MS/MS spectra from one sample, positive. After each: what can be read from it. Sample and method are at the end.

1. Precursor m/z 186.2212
41.0388	14	C3H5+
44.0491	3	C2H6N+
56.0575	3
57.0701	55	C4H9+
72.0805	5	C4H10N+
74.0972	20	C4H12N+
128.1419	4
130.1588	66	C8H20N+ (loss of C4H8)
159.0791	3
186.2208	100	C12H28N+ (precursor)
Assignment: Composition C12H28N+; not identified further. Estimated probability 1.00.

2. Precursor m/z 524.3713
60.0815	3
86.0961	6	C5H12N+
104.1069	96	C5H14NO+
184.0728	91	C5H15NO4P+
506.3586	15	C26H53NO6P+ (loss of H2O)
524.3702	100	C26H55NO7P+ (precursor)
Assignment: LPC 18:0, C26H54NO7P, [M+H]+; lysophosphatidylcholine by its class-specific fragments.

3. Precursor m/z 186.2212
41.0390	15	C3H5+
43.0544	3	C3H7+
56.9656	2
57.0705	29	C4H9+
74.0968	17	C4H12N+
100.9549	2
126.9629	2
128.1432	12	C8H18N+ (loss of C4H10)
130.1584	60	C8H20N+ (loss of C4H8)
186.2211	100	C12H28N+ (precursor)
Assignment: Composition C12H28N+; not identified further. Estimated probability 1.00.

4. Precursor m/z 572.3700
46.0645	5	C2H8N+
64.9783	2
86.0965	9	C5H12N+
104.1070	100	C5H14NO+
315.9063	4
367.3156	2
513.2922	67	C25H47NaO7P+ (loss of C3H9N)
514.2990	5
554.5208	2
572.3663	96	C28H56NNaO7P+ (precursor)
Assignment: C28H56NNaO7P+; most likely C28H56NO7P as [M+Na]+. No structure assigned. Estimated probability 0.96.

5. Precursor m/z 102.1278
41.0393	14	C3H5+ (loss of C3H11N)
44.0504	25
46.0301	35
46.0658	34	C2H8N+ (loss of C4H8)
57.9343	16
58.0653	85	C3H8N+ (loss of C3H8)
72.0800	26	C4H10N+ (loss of C2H6)
73.9376	45
74.0966	100	C4H12N+ (loss of C2H4)
102.1267	64	C6H16N+ (precursor)
Assignment: C6H16N+; most likely C6H15N as [M+H]+. No structure assigned. Estimated probability 0.95.
Candidates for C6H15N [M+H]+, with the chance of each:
  Triethylamine, CCN(CC)CC, p=0.36
  hexylamine, CCCCCCN, p=0.27
  methanidyl(pentan-2-yl)azanium, [CH2-][NH2+]C(C)CCC, p=0.12
  other, p=0.25

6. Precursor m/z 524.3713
86.0951	6
104.1066	92	C5H14NO+
107.0497	3
124.9991	4
125.0214	2
184.0723	100	C5H15NO4P+
295.9831	2
506.3571	13	C26H53NO6P+ (loss of H2O)
524.3701	89	C26H55NO7P+ (precursor)
Assignment: Lipid: LPC 18:0 (C26H54NO7P, [M+H]+). The spectrum gives chain length, not branching or attachment site.

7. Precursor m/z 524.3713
60.0812	2
86.0960	6	C5H12N+
104.1071	87	C5H14NO+
105.1117	2
124.9992	3
184.0723	81	C5H15NO4P+
341.3024	3
506.3591	14	C26H53NO6P+ (loss of H2O)
507.3643	2
524.3698	100	C26H55NO7P+ (precursor)
Assignment: lysophosphatidylcholine; LPC 18:0; C26H54NO7P; [M+H]+. The spectrum gives chain length, not branching or attachment site.

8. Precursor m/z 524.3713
86.0958	9	C5H12N+
87.1028	2
104.1073	94	C5H14NO+
184.0722	100	C5H15NO4P+
185.0745	3
258.1096	3
341.3040	3
506.3586	13	C26H53NO6P+ (loss of H2O)
507.3618	3
524.3680	79	C26H55NO7P+ (precursor)
Assignment: lysophosphatidylcholine; LPC 18:0; C26H54NO7P; [M+H]+. The spectrum gives chain length, not branching or attachment site.

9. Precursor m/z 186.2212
41.0389	19	C3H5+
56.9641	4
57.0699	33	C4H9+
74.0961	19	C4H12N+
86.0971	6	C5H12N+
100.9562	4
128.1419	10
130.1593	67	C8H20N+ (loss of C4H8)
144.1744	5	C9H22N+ (loss of C3H6)
186.2208	100	C12H28N+ (precursor)
Assignment: Composition C12H28N+; not identified further. Estimated probability 1.00.

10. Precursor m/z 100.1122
41.0395	11
44.0500	100	C2H6N+ (loss of C4H8)
55.0547	71	C4H7+ (loss of C2H7N)
55.9342	19
58.0287	47
69.0339	11
71.9297	86
72.0813	43	C4H10N+ (loss of C2H4)
72.9365	27
100.1114	19	C6H14N+ (precursor)
Assignment: C6H14N+; most likely C6H13N as [M+H]+. No structure assigned. Estimated probability 0.96.
Candidates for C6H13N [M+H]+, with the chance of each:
  CC1CCCCN1, p=0.23
  4-Methylpiperidine, CC1CCNCC1, p=0.06
  Hexamethyleneimine, C1CCCNCC1, p=0.05
  Cyclohexylamine, NC1CCCCC1, p=0.05
  other, p=0.61

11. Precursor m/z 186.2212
41.0388	8	C3H5+
57.0704	24	C4H9+
72.0810	6	C4H10N+
74.0972	18	C4H12N+
88.0726	1
112.9513	2
115.9543	2
128.1413	3
130.1583	49	C8H20N+ (loss of C4H8)
186.2211	100	C12H28N+ (precursor)
Assignment: Composition C12H28N+; not identified further. Estimated probability 1.00.

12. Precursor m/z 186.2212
41.0394	7	C3H5+
56.0488	2
57.0699	22	C4H9+
74.0966	21	C4H12N+
84.9601	2
113.9779	3
128.1427	7	C8H18N+ (loss of C4H10)
130.1584	51	C8H20N+ (loss of C4H8)
141.8591	1
186.2213	100	C12H28N+ (precursor)
Assignment: Composition C12H28N+; not identified further. Estimated probability 1.00.

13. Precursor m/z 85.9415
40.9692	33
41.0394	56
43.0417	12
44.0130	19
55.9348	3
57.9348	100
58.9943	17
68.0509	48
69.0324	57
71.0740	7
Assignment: Unassigned.

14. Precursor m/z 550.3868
72.0810	2
86.0967	6	C5H12N+
93.0700	2
104.1071	62	C5H14NO+
184.0725	73	C5H15NO4P+
185.0733	3
367.3195	2
532.3738	11	C28H55NO6P+ (loss of H2O)
533.3804	3
550.3838	100	C28H57NO7P+ (precursor)
Assignment: LPC 20:1, C28H56NO7P, [M+H]+; lysophosphatidylcholine by its class-specific fragments.

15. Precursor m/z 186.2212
41.0392	29	C3H5+
57.0703	58	C4H9+
69.0702	5	C5H9+
74.0967	23	C4H12N+
82.9575	5
110.9652	3
128.9668	3
130.1592	62	C8H20N+ (loss of C4H8)
153.8983	4
186.2210	100	C12H28N+ (precursor)
Assignment: Composition C12H28N+; not identified further. Estimated probability 1.00.

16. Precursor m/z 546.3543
86.0968	16	C5H12N+
99.9873	3
104.1072	100	C5H14NO+
105.1109	7
146.9810	7	C2H5NaO4P+
341.3028	3	C21H41O3+
487.2397	5
487.2773	99	C23H45NaO7P+ (loss of C3H9N)
488.2785	8
546.3514	84	C26H54NNaO7P+ (precursor)
Assignment: C26H54NO7P, seen as [M+Na]+: LPC 18:0.

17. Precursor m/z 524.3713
86.0966	8	C5H12N+
90.9749	10
104.1073	75	C5H14NO+
184.0723	80	C5H15NO4P+
185.0769	6
258.1074	6
419.4821	6
506.3574	22	C26H53NO6P+ (loss of H2O)
507.3659	8
524.3697	100	C26H55NO7P+ (precursor)
Assignment: Lipid: LPC 18:0 (C26H54NO7P, [M+H]+). Branching and the place of the chain on the backbone are not determined.

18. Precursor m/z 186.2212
41.0386	7	C3H5+
44.0505	1
56.9635	1
57.0701	25	C4H9+
72.0810	4	C4H10N+
74.0962	21	C4H12N+
100.9369	2
128.1409	8
130.1580	38	C8H20N+ (loss of C4H8)
186.2205	100	C12H28N+ (precursor)
Assignment: Composition C12H28N+; not identified further. Estimated probability 1.00.

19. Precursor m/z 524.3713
86.0972	4
98.9837	4	H4O4P+
100.1112	4
104.1072	100	C5H14NO+
105.1090	5
124.9987	4	C2H6O4P+
184.0728	54	C5H15NO4P+
340.9234	4
506.3556	9
524.3691	79	C26H55NO7P+ (precursor)
Assignment: [M+H]+ of LPC 18:0, C26H54NO7P (rule-based lipid annotation).

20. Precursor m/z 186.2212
41.0390	30	C3H5+
44.0496	2	C2H6N+
57.0697	32	C4H9+
58.0698	5
72.9366	4
74.0966	35	C4H12N+
84.9617	2
130.1580	49	C8H20N+ (loss of C4H8)
154.8888	5
186.2208	100	C12H28N+ (precursor)
Assignment: Composition C12H28N+; not identified further. Class: Organonitrogen compounds. Estimated probability 1.00.

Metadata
Species: Homo sapiens
Instrument: 6545 Q-TOF LC/MS
Dataset: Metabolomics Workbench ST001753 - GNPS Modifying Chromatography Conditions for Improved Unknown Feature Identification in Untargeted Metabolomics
Keywords: GNPS
MassIVE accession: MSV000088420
